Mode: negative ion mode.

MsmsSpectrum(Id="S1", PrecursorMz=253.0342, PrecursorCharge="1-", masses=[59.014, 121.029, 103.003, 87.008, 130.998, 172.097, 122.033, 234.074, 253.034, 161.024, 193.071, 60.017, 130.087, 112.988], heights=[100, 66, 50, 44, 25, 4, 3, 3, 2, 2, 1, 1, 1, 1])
Ion formula C11H9O7-; adduct and structure open. Class: Benzene and substituted derivatives. Elutes at 163 s. CE 30.
Fragment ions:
- 59.014: C2H3O2-
- 87.008: C3H3O3-
- 103.003: C3H3O4-
- 121.029: C7H5O2-
- 130.998: C4H3O5-
- 253.034: C11H9O7- precursor

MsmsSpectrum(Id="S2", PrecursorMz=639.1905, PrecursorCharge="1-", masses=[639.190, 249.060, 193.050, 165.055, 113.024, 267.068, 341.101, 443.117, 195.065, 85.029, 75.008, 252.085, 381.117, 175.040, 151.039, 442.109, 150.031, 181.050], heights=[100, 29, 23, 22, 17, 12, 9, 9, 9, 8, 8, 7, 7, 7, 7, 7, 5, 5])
Ion C29H35O16-, likely [M-H]- of C29H36O16; structure open. Class: Lignan glycosides. Elutes at 164 s. CE 30.
Possible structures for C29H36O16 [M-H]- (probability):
- COc1cc(C(O)C(CO)Oc2ccc(C=CC(=O)OCC(O)COC3OC(C(=O)O)C(O)C(O)C3O)cc2OC)ccc1O: 0.43
- other: 0.57
Fragment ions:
- 75.008: C2H3O3-
- 85.029: C4H5O2-
- 113.024: C5H5O3-
- 150.031: C8H6O3-•
- 151.039: C8H7O3-
- 165.055: C9H9O3-
- 175.040: C10H7O3-
- 181.050: C9H9O4-
- 193.050: C10H9O4-
- 195.065: C10H11O4-
- 249.060: C9H13O8-
- 341.101: C19H17O6-
- 381.117: C18H21O9-
- 442.109: C19H22O12-•
- 443.117: C19H23O12-
- 639.190: C29H35O16- precursor

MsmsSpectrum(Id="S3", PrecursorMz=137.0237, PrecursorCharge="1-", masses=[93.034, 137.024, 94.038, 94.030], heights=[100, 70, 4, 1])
Ion C7H5O3-, likely [M-H]- of C7H6O3; structure open. Elutes at 163 s. CE 30.
Possible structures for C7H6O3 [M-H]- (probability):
- 4-Hydroxybenzoic acid, O=C(O)c1ccc(O)cc1: 0.12
- Salicylic acid, O=C(O)c1ccccc1O: 0.12
- 3-oxocyclohexa-1,4-diene-1-carboxylic acid, O=C1C=CCC(C(=O)O)=C1: 0.03
- other: 0.73
Fragment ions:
- 93.034: C6H5O- (loss of CO2)
- 137.024: C7H5O3- precursor

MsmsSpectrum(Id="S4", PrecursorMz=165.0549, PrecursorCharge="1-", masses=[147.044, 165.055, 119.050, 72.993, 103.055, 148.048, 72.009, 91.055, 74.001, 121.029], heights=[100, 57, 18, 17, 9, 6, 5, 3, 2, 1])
Putatively 3-phenyllactic acid (C9H10O3, [M-H]-): O=C(O)C(O)Cc1ccccc1 Ambiguous: Tropic acid (O=C(O)C(CO)c1ccccc1) fits too. May be an in-source fragment of S2. Elutes at 164 s. CE 30.
Fragment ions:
- 72.993: C2HO3- (loss of C7H8)
- 91.055: C7H7- (loss of C2H2O3)
- 103.055: C8H7- (loss of CH2O3)
- 119.050: C8H7O- (loss of CH2O2)
- 147.044: C9H7O2- (loss of H2O)
- 165.055: C9H9O3- precursor

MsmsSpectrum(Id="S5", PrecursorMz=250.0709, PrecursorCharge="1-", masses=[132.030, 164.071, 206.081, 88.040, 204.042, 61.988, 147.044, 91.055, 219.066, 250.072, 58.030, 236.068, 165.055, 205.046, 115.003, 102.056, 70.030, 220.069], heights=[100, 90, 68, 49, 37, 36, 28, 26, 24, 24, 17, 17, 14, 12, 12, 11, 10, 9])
Ion formula C12H12NO5-; adduct and structure open. Class: Carboxylic acids and derivatives. Elutes at 166 s. CE 30.
Fragment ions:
- 58.030: C2H4NO-
- 70.030: C3H4NO-
- 88.040: C3H6NO2-
- 91.055: C7H7-
- 102.056: C4H8NO2-
- 115.003: C4H3O4-
- 132.030: C4H6NO4-
- 147.044: C9H7O2-
- 164.071: C9H10NO2- (loss of C3H2O3)
- 165.055: C9H9O3- (loss of C3H3NO2)
- 204.042: C11H8O4-•
- 206.081: C11H12NO3- (loss of CO2)
- 250.072: C12H12NO5- precursor

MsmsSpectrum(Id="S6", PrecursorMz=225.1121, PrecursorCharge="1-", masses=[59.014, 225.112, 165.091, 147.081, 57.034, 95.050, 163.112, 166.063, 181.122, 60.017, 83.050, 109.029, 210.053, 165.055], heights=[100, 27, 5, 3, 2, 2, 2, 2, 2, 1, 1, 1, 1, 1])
Ion formula C12H17O4-; adduct and structure open. Elutes at 165 s. CE 30.
Fragment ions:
- 59.014: C2H3O2-
- 165.091: C10H13O2- (loss of C2H4O2)
- 225.112: C12H17O4- precursor

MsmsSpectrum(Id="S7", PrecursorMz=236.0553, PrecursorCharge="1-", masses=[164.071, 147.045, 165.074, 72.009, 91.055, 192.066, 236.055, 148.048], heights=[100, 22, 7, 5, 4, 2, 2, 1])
Ion formula C11H10NO5-; adduct and structure open. Class: Carboxylic acids and derivatives. Elutes at 162 s. CE 30.
Fragment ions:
- 72.009: C2H2NO2-
- 147.045: C9H7O2- (loss of C2H3NO3)
- 164.071: C9H10NO2- (loss of C2O3)
- 236.055: C11H10NO5- precursor

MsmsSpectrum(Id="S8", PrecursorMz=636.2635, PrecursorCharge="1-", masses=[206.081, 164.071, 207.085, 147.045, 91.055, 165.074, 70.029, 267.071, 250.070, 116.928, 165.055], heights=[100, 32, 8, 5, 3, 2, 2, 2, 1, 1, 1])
Not annotated. Elutes at 164 s. CE 30.

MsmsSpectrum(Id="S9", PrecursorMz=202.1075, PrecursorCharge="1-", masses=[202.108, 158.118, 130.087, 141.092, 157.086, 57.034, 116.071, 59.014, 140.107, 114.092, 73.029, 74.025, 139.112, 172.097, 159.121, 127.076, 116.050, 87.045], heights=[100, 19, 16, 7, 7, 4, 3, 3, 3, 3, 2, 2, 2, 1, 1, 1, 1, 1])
Ion formula C9H16NO4-; adduct and structure open. Class: Carboxylic acids and derivatives. Elutes at 165 s. CE 30.
Fragment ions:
- 57.034: C3H5O-
- 59.014: C2H3O2-
- 73.029: C3H5O2-
- 74.025: C2H4NO2-
- 87.045: C4H7O2-
- 114.092: C6H12NO- (loss of C3H4O3)
- 116.050: C8H6N- (loss of CH10O4)
- 116.071: C5H10NO2- (loss of C4H6O2)
- 127.076: C7H11O2- (loss of C2H5NO2)
- 130.087: C6H12NO2- (loss of C3H4O2)
- 140.107: C8H14NO- (loss of CH2O3)
- 141.092: C8H13O2- (loss of CH3NO2)
- 157.086: C8H13O3- (loss of CH3NO)
- 158.118: C8H16NO2- (loss of CO2)
- 172.097: C8H14NO3- (loss of CH2O)
- 202.108: C9H16NO4- precursor

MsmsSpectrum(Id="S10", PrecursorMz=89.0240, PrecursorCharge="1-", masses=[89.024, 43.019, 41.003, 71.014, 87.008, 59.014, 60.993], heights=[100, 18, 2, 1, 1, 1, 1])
Ion formula C3H5O3-; adduct and structure open. Elutes at 163 s. CE 30.
Fragment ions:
- 41.003: C2HO- (loss of CH4O2)
- 43.019: C2H3O- (loss of CH2O2)
- 71.014: C3H3O2- (loss of H2O)
- 89.024: C3H5O3- precursor

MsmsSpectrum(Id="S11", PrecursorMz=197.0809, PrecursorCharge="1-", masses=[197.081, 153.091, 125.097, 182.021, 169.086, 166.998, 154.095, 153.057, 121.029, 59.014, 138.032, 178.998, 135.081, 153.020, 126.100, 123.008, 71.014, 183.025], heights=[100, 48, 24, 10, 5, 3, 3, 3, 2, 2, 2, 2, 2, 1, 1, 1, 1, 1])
Ion formula C10H13O4-; adduct and structure open. Elutes at 164 s. CE 30.
Fragment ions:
- 59.014: C2H3O2-
- 121.029: C7H5O2- (loss of C3H8O2)
- 125.097: C8H13O- (loss of C2O3)
- 153.091: C9H13O2- (loss of CO2)
- 169.086: C9H13O3- (loss of CO)
- 197.081: C10H13O4- precursor

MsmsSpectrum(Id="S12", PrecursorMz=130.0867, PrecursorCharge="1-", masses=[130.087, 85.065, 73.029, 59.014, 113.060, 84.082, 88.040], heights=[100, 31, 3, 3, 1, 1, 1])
Ion formula C6H12NO2-; adduct and structure open. Elutes at 163 s. CE 30.
Fragment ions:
- 59.014: C2H3O2- (loss of C4H9N)
- 73.029: C3H5O2- (loss of C3H7N)
- 85.065: C5H9O- (loss of CH3NO)
- 130.087: C6H12NO2- precursor

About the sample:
Source: Medicago sativa (alfalfa silage)
Acquired on: Thermo Orbitrap Exploris 120
Method: negative mode
Material: alfalfa silage
Treatment: no inoculation (water spray control)
This injection: factor: No inoculation; sample source: CK Silage; chromatography: Reversed phase; Phenomenex Kinetex HILIC (50 x 2.1 mm, 2.6 μm)
Title: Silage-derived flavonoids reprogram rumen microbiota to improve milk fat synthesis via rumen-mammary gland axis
